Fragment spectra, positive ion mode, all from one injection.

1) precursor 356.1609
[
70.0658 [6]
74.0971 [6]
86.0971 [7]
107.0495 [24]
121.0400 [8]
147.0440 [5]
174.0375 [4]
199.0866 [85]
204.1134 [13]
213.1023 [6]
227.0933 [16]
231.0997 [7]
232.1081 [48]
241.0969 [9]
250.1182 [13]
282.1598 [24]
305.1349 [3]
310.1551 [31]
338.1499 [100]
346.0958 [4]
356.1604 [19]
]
Likely formula C19H21N3O4 ([M+H]+, ion C19H22N3O4+). Estimated probability 0.81. Retention time: 2.2 min.
Peak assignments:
356.1604 C19H22N3O4+ (precursor)
338.1499 C19H20N3O3+ (H2O lost)
310.1551 C18H20N3O2+ (CH2O2 lost)
282.1598 C17H20N3O+ (C2H2O3 lost)
250.1182 C12H16N3O3+ (C7H6O lost)
241.0969 C14H13N2O2+ (C5H9NO2 lost)
232.1081 C12H14N3O2+ (C7H8O2 lost)
213.1023 C13H13N2O+ (C6H9NO3 lost)
204.1134 C11H14N3O+ (C8H8O3 lost)
199.0866 C12H11N2O+ (C7H11NO3 lost)
147.0440 C9H7O2+
121.0400 C6H5N2O+
107.0495 C7H7O+
86.0971 C5H12N+
74.0971 C4H12N+
70.0658 C4H8N+

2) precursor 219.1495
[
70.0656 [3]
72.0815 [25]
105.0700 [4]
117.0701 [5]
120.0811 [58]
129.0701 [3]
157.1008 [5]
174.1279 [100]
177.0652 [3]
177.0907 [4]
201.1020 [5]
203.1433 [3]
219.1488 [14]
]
Ion formula C13H19N2O+; adduct and structure open. Likely class: Carboxylic acids and derivatives. Estimated probability 1.00. Retention time: 2.3 min.
Ranked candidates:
3-benzyl-6,6-dimethylpiperazin-2-one, CC1(C)CNC(Cc2ccccc2)C(=O)N1 as [M+H]+, p=0.15
2-[(2-hydroxy-2-phenylethyl)amino]-3-methylbutanamide, CC(C)C(NCC(O)c1ccccc1)C(N)=O as [M+H-H2O]+, p=0.04
not listed, p=0.81
Peak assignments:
219.1488 C13H19N2O+ (precursor)
174.1279 C12H16N+ (CH3NO lost)
157.1008 C12H13+ (CH6N2O lost)
120.0811 C8H10N+ (C5H9NO lost)
117.0701 C9H9+ (C4H10N2O lost)
72.0815 C4H10N+ (C9H9NO lost)

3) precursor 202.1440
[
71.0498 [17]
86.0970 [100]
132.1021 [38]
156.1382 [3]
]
Likely formula C10H19NO3 ([M+H]+, ion C10H20NO3+). Likely class: Carboxylic acids and derivatives. Estimated probability 1.00. Retention time: 2.4 min.
Peak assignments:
132.1021 C6H14NO2+ (C4H6O lost)
86.0970 C5H12N+ (C5H8O3 lost)
71.0498 C4H7O+ (C6H13NO2 lost)

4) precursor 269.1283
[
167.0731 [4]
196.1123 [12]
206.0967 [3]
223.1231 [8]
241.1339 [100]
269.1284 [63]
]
Likely formula C16H16N2O2 ([M+H]+, ion C16H17N2O2+). Estimated probability 0.96. Retention time: 2.3 min.
Ranked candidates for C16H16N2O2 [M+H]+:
1-butyl-9H-pyrido[3,4-b]indole-3-carboxylic acid, CCCCc1nc(C(=O)O)cc2c1[nH]c1ccccc12, p=0.35
CC(C)Cc1nc(C(=O)O)cc2c1[nH]c1ccccc12 (in silico), p=0.12
not listed, p=0.53
Peak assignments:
269.1284 C16H17N2O2+ (precursor)
241.1339 C15H17N2O+ (CO lost)
223.1231 C15H15N2+ (CH2O2 lost)
196.1123 C14H14N+ (C2H3NO2 lost)

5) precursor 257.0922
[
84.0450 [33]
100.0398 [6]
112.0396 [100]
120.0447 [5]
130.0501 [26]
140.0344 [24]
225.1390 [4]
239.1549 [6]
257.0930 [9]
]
Ion formula C14H13N2O3+; adduct and structure open. Estimated probability 1.00. Retention time: 2.3 min.
Peak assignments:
257.0930 C14H13N2O3+ (precursor)
140.0344 C6H6NO3+ (C8H7N lost)
130.0501 C5H8NO3+ (C9H5N lost)
120.0447 C7H6NO+ (C7H7NO2 lost)
112.0396 C5H6NO2+ (C9H7NO lost)
100.0398 C4H6NO2+ (C10H7NO lost)
84.0450 C4H6NO+ (C10H7NO2 lost)

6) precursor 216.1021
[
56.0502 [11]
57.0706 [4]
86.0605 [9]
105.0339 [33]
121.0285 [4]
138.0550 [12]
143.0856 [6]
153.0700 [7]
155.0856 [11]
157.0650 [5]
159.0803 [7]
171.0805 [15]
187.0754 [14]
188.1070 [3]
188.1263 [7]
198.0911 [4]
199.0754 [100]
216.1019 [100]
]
Likely formula C13H13NO2 ([M+H]+, ion C13H14NO2+). Estimated probability 0.81. Retention time: 2.3 min.
Peak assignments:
216.1019 C13H14NO2+ (precursor)
199.0754 C13H11O2+ (NH3 lost)
198.0911 C13H12NO+ (H2O lost)
187.0754 C12H11O2+ (CH3N lost)
171.0805 C12H11O+ (CH3NO lost)
159.0803 C11H11O+ (C2H3NO lost)
157.0650 C11H9O+ (C2H5NO lost)
155.0856 C12H11+ (CH3NO2 lost)
153.0700 C12H9+ (CH5NO2 lost)
143.0856 C11H11+ (C2H3NO2 lost)
138.0550 C7H8NO2+ (C6H6 lost)
121.0285 C7H5O2+ (C6H9N lost)
105.0339 C7H5O+ (C6H9NO lost)
86.0605 C4H8NO+ (C9H6O lost)
56.0502 C3H6N+ (C10H8O2 lost)

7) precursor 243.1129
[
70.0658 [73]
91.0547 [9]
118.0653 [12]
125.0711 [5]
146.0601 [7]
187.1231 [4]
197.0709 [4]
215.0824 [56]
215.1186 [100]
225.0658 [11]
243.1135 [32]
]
Ion formula C14H15N2O2+; adduct and structure open. Estimated probability 1.00. Retention time: 2.3 min.
Peak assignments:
243.1135 C14H15N2O2+ (precursor)
215.1186 C13H15N2O+ (CO lost)
215.0824 C12H11N2O2+ (C2H4 lost)
197.0709 C12H9N2O+ (C2H6O lost)
187.1231 C12H15N2+ (C2O2 lost)
146.0601 C9H8NO+ (C5H7NO lost)
125.0711 C6H9N2O+ (C8H6O lost)
118.0653 C8H8N+ (C6H7NO2 lost)
91.0547 C7H7+ (C7H8N2O2 lost)
70.0658 C4H8N+ (C10H7NO2 lost)

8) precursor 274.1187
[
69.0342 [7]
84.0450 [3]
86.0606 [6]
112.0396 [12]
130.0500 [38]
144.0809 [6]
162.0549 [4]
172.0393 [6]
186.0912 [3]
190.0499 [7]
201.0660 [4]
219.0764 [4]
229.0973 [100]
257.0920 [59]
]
Ion formula C14H16N3O3+; adduct and structure open. Estimated probability 0.99. Retention time: 2.4 min.
Peak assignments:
257.0920 C14H13N2O3+ (NH3 lost)
229.0973 C13H13N2O2+ (CH3NO lost)
190.0499 C10H8NO3+ (C4H8N2 lost)
172.0393 C10H6NO2+ (C4H10N2O lost)
144.0809 C10H10N+ (C4H6N2O3 lost)
130.0500 C5H8NO3+ (C9H8N2 lost)
112.0396 C5H6NO2+ (C9H10N2O lost)
86.0606 C4H8NO+ (C10H8N2O2 lost)
69.0342 C4H5O+

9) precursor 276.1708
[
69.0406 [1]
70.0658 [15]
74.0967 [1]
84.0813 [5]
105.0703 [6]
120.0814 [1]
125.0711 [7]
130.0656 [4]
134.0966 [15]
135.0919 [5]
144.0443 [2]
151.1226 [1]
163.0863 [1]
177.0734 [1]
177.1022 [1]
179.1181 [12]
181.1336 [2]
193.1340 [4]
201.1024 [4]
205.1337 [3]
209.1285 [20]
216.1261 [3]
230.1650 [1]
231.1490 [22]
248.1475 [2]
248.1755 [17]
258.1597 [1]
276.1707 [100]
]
Ion formula C15H22N3O2+; adduct and structure open. Likely class: Carboxylic acids and derivatives. Estimated probability 1.00. Retention time: 2.3 min.
Peak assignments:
276.1707 C15H22N3O2+ (precursor)
258.1597 C15H20N3O+ (H2O lost)
248.1755 C14H22N3O+ (CO lost)
231.1490 C14H19N2O+ (CH3NO lost)
230.1650 C14H20N3+ (CH2O2 lost)
216.1261 C13H16N2O+•
209.1285 C11H17N2O2+ (C4H5N lost)
205.1337 C12H17N2O+ (C3H5NO lost)
201.1024 C12H13N2O+ (C3H9NO lost)
193.1340 C11H17N2O+ (C4H5NO lost)
181.1336 C10H17N2O+ (C5H5NO lost)
179.1181 C10H15N2O+ (C5H7NO lost)
177.1022 C10H13N2O+ (C5H9NO lost)
163.0863 C9H11N2O+ (C6H11NO lost)
151.1226 C9H15N2+ (C6H7NO2 lost)
144.0443 C9H6NO+ (C6H16N2O lost)
135.0919 C8H11N2+ (C7H11NO2 lost)
134.0966 C9H12N+ (C6H10N2O2 lost)
130.0656 C9H8N+ (C6H14N2O2 lost)
125.0711 C6H9N2O+ (C9H13NO lost)
120.0814 C8H10N+ (C7H12N2O2 lost)
105.0703 C8H9+ (C7H13N3O2 lost)
84.0813 C5H10N+ (C10H12N2O2 lost)
74.0967 C4H12N+
70.0658 C4H8N+

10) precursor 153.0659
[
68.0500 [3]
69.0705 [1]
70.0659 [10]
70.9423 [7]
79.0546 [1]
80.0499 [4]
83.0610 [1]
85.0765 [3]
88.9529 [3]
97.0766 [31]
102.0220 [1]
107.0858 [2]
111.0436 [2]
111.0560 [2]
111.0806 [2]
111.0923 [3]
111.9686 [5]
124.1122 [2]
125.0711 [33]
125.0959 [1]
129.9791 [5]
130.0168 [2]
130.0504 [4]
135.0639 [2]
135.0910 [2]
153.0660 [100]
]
Ion formula C7H9N2O2+; adduct and structure open. Estimated probability 0.99. Retention time: 2.3 min.
Peak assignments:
153.0660 C7H9N2O2+ (precursor)
125.0711 C6H9N2O+ (CO lost)
111.0560 C5H7N2O+ (C2H2O lost)
111.0436 C6H7O2+ (CH2N2 lost)
97.0766 C5H9N2+ (C2O2 lost)
83.0610 C4H7N2+ (C3H2O2 lost)
80.0499 C5H6N+ (C2H3NO2 lost)
70.0659 C4H8N+ (C3HNO2 lost)
69.0705 C5H9+ (C2N2O2 lost)
68.0500 C4H6N+ (C3H3NO2 lost)

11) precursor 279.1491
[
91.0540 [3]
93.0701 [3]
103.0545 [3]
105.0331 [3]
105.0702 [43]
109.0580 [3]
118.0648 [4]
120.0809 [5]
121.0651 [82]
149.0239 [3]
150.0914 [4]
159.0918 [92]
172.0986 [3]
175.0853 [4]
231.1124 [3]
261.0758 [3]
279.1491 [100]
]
Likely formula C18H18N2O ([M+H]+, ion C18H19N2O+). Likely class: Quinolines and derivatives. Estimated probability 0.75. Retention time: 2.4 min.
Ranked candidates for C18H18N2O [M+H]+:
4-[2-(quinolin-2-ylmethylamino)ethyl]phenol, Oc1ccc(CCNCc2ccc3ccccc3n2)cc1, p=0.28
4-[2-[(2-methylquinolin-4-yl)amino]ethyl]phenol, Cc1cc(NCCc2ccc(O)cc2)c2ccccc2n1, p=0.21
not listed, p=0.51
Peak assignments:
279.1491 C18H19N2O+ (precursor)
159.0918 C10H11N2+ (C8H8O lost)
150.0914 C9H12NO+ (C9H7N lost)
121.0651 C8H9O+ (C10H10N2 lost)
120.0809 C8H10N+ (C10H9NO lost)
105.0702 C8H9+ (C10H10N2O lost)

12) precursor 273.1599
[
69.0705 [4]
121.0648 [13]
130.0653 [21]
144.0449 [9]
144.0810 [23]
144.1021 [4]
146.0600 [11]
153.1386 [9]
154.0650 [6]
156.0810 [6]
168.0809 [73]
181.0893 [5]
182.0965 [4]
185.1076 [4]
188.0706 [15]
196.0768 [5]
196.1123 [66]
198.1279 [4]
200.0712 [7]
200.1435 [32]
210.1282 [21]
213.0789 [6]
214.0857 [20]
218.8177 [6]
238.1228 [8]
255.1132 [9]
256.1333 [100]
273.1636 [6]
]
Likely formula C16H20N2O2 ([M+H]+, ion C16H21N2O2+). Estimated probability 0.91. Retention time: 2.3 min.
Peak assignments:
256.1333 C16H18NO2+ (NH3 lost)
238.1228 C16H16NO+ (H2O + NH3 lost)
210.1282 C15H16N+ (CH5NO2 lost)
200.1435 C14H18N+ (C2H3NO2 lost)
200.0712 C12H10NO2+ (C4H11N lost)
198.1279 C14H16N+ (C2H5NO2 lost)
196.1123 C14H14N+ (C2H7NO2 lost)
196.0768 C13H10NO+ (C3H11NO lost)
188.0706 C11H10NO2+ (C5H11N lost)
182.0965 C13H12N+ (C3H9NO2 lost)
168.0809 C12H10N+ (C4H11NO2 lost)
156.0810 C11H10N+ (C5H11NO2 lost)
154.0650 C11H8N+ (C5H13NO2 lost)
153.1386 C9H17N2+ (C7H4O2 lost)
146.0600 C9H8NO+ (C7H13NO lost)
144.0810 C10H10N+ (C6H11NO2 lost)
144.0449 C9H6NO+ (C7H15NO lost)
130.0653 C9H8N+ (C7H13NO2 lost)
121.0648 C8H9O+ (C8H12N2O lost)
69.0705 C5H9+

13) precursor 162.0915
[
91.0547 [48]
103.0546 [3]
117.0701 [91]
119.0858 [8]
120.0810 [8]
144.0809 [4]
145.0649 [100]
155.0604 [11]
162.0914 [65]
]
Ion formula C10H12NO+; adduct and structure open. Estimated probability 0.99. Retention time: 2.4 min.
Peak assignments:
162.0914 C10H12NO+ (precursor)
145.0649 C10H9O+ (NH3 lost)
144.0809 C10H10N+ (H2O lost)
120.0810 C8H10N+ (C2H2O lost)
119.0858 C9H11+ (HNCO lost)
117.0701 C9H9+ (CH3NO lost)
91.0547 C7H7+ (C3H5NO lost)

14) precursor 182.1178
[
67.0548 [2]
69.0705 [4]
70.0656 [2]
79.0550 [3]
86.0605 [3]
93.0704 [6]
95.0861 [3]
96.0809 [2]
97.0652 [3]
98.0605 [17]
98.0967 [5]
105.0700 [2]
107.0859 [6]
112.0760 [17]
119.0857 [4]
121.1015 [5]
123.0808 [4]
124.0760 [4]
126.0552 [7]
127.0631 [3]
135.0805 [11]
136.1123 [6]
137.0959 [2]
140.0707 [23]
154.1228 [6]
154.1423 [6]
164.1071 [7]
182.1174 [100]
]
Ion formula C10H16NO2+; adduct and structure open. Estimated probability 0.99. Retention time: 2.3 min.
Peak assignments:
182.1174 C10H16NO2+ (precursor)
164.1071 C10H14NO+ (H2O lost)
154.1228 C9H16NO+ (CO lost)
140.0707 C7H10NO2+ (C3H6 lost)
137.0959 C9H13O+ (CH3NO lost)
136.1123 C9H14N+ (CH2O2 lost)
135.0805 C9H11O+ (CH5NO lost)
126.0552 C6H8NO2+ (C4H8 lost)
124.0760 C7H10NO+ (C3H6O lost)
123.0808 C8H11O+ (C2H5NO lost)
121.1015 C9H13+ (CH3NO2 lost)
119.0857 C9H11+ (CH5NO2 lost)
112.0760 C6H10NO+ (C4H6O lost)
107.0859 C8H11+ (C2H5NO2 lost)
105.0700 C8H9+ (C2H7NO2 lost)
98.0967 C6H12N+ (C4H4O2 lost)
98.0605 C5H8NO+ (C5H8O lost)
97.0652 C6H9O+ (C4H7NO lost)
96.0809 C6H10N+ (C4H6O2 lost)
95.0861 C7H11+ (C3H5NO2 lost)
93.0704 C7H9+ (C3H7NO2 lost)
86.0605 C4H8NO+ (C6H8O lost)
79.0550 C6H7+ (C4H9NO2 lost)
70.0656 C4H8N+ (C6H8O2 lost)
69.0705 C5H9+ (C5H7NO2 lost)
67.0548 C5H7+ (C5H9NO2 lost)

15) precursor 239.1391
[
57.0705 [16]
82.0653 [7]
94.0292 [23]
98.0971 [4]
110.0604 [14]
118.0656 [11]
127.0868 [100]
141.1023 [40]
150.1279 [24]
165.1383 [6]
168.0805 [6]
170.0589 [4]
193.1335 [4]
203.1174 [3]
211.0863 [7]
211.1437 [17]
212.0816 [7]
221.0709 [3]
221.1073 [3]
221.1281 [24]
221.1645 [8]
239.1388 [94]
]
Ion formula C12H19N2O3+; adduct and structure open. Estimated probability 0.99. Retention time: 2.2 min.
Peak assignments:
239.1388 C12H19N2O3+ (precursor)
221.1281 C12H17N2O2+ (H2O lost)
211.1437 C11H19N2O2+ (CO lost)
168.0805 C12H10N+ (H9NO3 lost)
165.1383 C10H17N2+ (C2H2O3 lost)
150.1279 C10H16N+ (C2H3NO3 lost)
141.1023 C7H13N2O+ (C5H6O2 lost)
127.0868 C6H11N2O+ (C6H8O2 lost)
118.0656 C8H8N+ (C4H11NO3 lost)
110.0604 C6H8NO+ (C6H11NO2 lost)
98.0971 C6H12N+ (C6H7NO3 lost)
94.0292 C5H4NO+ (C7H15NO2 lost)
82.0653 C5H8N+ (C7H11NO3 lost)
57.0705 C4H9+ (C8H10N2O3 lost)

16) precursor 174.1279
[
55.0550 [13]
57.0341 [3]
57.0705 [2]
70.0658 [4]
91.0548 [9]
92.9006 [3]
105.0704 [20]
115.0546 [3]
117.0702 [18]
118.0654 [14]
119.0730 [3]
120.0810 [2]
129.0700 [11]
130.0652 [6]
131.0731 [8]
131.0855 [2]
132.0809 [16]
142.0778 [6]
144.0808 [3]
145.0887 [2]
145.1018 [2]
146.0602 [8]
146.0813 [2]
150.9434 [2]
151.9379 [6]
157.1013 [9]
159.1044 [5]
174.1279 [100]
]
Ion formula C12H16N+; adduct and structure open. Estimated probability 1.00. Retention time: 2.2 min.
Peak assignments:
174.1279 C12H16N+ (precursor)
159.1044 C11H13N+•
157.1013 C12H13+ (NH3 lost)
145.1018 C11H13+ (CH3N lost)
145.0887 C10H11N+•
144.0808 C10H10N+ (C2H6 lost)
142.0778 C11H10+•
132.0809 C9H10N+ (C3H6 lost)
131.0855 C10H11+ (C2H5N lost)
131.0731 C9H9N+•
130.0652 C9H8N+ (C3H8 lost)
129.0700 C10H9+ (C2H7N lost)
120.0810 C8H10N+ (C4H6 lost)
118.0654 C8H8N+ (C4H8 lost)
117.0702 C9H9+ (C3H7N lost)
115.0546 C9H7+ (C3H9N lost)
105.0704 C8H9+ (C4H7N lost)
91.0548 C7H7+ (C5H9N lost)
70.0658 C4H8N+ (C8H8 lost)
57.0705 C4H9+ (C8H7N lost)
55.0550 C4H7+ (C8H9N lost)

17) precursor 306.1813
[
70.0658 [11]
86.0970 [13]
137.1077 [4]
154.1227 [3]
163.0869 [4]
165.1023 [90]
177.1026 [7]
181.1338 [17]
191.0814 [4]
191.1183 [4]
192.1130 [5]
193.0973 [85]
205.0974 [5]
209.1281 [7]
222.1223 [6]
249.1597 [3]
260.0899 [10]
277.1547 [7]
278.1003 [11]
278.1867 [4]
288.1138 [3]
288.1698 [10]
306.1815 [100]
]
Tentative composition C16H24N3O3+. Estimated probability 0.77. Retention time: 2.3 min.
Peak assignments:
306.1815 C16H24N3O3+ (precursor)
278.1867 C15H24N3O2+ (CO lost)
277.1547 C15H21N2O3+ (CH3N lost)
209.1281 C11H17N2O2+ (C5H7NO lost)
205.0974 C11H13N2O2+ (C5H11NO lost)
193.0973 C10H13N2O2+ (C6H11NO lost)
192.1130 C10H14N3O+ (C6H10O2 lost)
191.1183 C11H15N2O+ (C5H9NO2 lost)
181.1338 C10H17N2O+ (C6H7NO2 lost)
177.1026 C10H13N2O+ (C6H11NO2 lost)
165.1023 C9H13N2O+ (C7H11NO2 lost)
163.0869 C9H11N2O+ (C7H13NO2 lost)
137.1077 C8H13N2+ (C8H11NO3 lost)
86.0970 C5H12N+
70.0658 C4H8N+

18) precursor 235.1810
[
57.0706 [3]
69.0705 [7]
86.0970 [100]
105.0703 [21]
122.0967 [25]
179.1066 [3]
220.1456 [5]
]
Likely formula C14H22N2O ([M+H]+, ion C14H23N2O+). Likely class: Carboxylic acids and derivatives. Estimated probability 0.99. Retention time: 2.2 min.
Peak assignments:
122.0967 C8H12N+ (C6H11NO lost)
105.0703 C8H9+ (C6H14N2O lost)
86.0970 C5H12N+ (C9H11NO lost)
69.0705 C5H9+ (C9H14N2O lost)

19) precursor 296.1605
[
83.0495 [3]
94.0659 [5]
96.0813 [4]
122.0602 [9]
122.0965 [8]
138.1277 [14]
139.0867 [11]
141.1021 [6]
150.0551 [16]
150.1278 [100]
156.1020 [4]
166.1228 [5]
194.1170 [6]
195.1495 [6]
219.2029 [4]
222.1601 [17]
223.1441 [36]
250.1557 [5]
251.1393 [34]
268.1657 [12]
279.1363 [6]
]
Tentative composition C14H22N3O4+. Estimated probability 0.74. Retention time: 2.2 min.
Peak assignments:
268.1657 C13H22N3O3+ (CO lost)
251.1393 C13H19N2O3+ (CH3NO lost)
250.1557 C13H20N3O2+ (CH2O2 lost)
223.1441 C12H19N2O2+ (C2H3NO2 lost)
222.1601 C12H20N3O+ (C2H2O3 lost)
195.1495 C11H19N2O+ (C3H3NO3 lost)
194.1170 C11H16NO2+ (C3H6N2O2 lost)
166.1228 C10H16NO+ (C4H6N2O3 lost)
150.1278 C10H16N+ (C4H6N2O4 lost)
150.0551 C8H8NO2+ (C6H14N2O2 lost)
141.1021 C7H13N2O+ (C7H9NO3 lost)
139.0867 C7H11N2O+ (C7H11NO3 lost)
138.1277 C9H16N+ (C5H6N2O4 lost)
122.0965 C8H12N+ (C6H10N2O4 lost)
122.0602 C7H8NO+ (C7H14N2O3 lost)
96.0813 C6H10N+
94.0659 C6H8N+

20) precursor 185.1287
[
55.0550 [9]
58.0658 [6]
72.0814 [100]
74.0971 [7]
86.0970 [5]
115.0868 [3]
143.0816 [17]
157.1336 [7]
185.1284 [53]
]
Likely formula C9H16N2O2 ([M+H]+, ion C9H17N2O2+). Estimated probability 0.99. Retention time: 2.3 min.
Ranked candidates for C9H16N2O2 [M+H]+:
5-propan-2-yl-3-propylimidazolidine-2,4-dione, CCCN1C(=O)NC(C(C)C)C1=O, p=0.14
not listed, p=0.86
Peak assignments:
185.1284 C9H17N2O2+ (precursor)
157.1336 C8H17N2O+ (CO lost)
143.0816 C6H11N2O2+ (C3H6 lost)
86.0970 C5H12N+ (C4H5NO2 lost)
74.0971 C4H12N+ (C5H5NO2 lost)
72.0814 C4H10N+ (C5H7NO2 lost)
58.0658 C3H8N+ (C6H9NO2 lost)
55.0550 C4H7+ (C5H10N2O2 lost)

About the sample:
Species: Bacillus subtilis
Treatment: sulfadimethoxine
Study: ChemProp2-Xenobiotic Metabolism
Keywords: xenobiotic, sulfamethoxazole, sulfadimethoxine, asulam
